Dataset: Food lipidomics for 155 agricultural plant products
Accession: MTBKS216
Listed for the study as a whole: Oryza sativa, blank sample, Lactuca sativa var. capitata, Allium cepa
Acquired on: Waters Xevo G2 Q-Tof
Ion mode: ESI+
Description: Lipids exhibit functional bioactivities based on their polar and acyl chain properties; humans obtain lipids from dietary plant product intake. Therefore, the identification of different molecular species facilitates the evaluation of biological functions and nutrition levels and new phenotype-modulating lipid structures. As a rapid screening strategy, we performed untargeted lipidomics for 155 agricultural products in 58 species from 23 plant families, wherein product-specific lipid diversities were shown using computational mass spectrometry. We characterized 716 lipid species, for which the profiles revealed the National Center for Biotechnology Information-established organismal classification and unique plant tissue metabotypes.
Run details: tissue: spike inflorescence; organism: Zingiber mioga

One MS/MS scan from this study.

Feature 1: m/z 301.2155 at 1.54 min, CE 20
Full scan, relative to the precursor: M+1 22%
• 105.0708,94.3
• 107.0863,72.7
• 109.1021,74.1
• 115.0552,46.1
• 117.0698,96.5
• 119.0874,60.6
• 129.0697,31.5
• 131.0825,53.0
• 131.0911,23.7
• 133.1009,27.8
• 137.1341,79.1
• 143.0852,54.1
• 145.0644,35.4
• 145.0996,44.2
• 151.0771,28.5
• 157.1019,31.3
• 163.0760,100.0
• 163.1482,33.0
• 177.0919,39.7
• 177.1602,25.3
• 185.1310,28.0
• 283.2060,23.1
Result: The ion is C20H29O2+. Estimated probability 1.00.
Peaks:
  283.2060 = C20H27O+ (H2O lost)
  177.0919 = C11H13O2+
  163.1482 = C12H19+
  163.0760 = C10H11O2+
  157.1019 = C12H13+
  145.0644 = C10H9O+
  143.0852 = C11H11+
  133.1009 = C10H13+
  129.0697 = C10H9+
  117.0698 = C9H9+
  115.0552 = C9H7+
  109.1021 = C8H13+
  107.0863 = C8H11+
  105.0708 = C8H9+
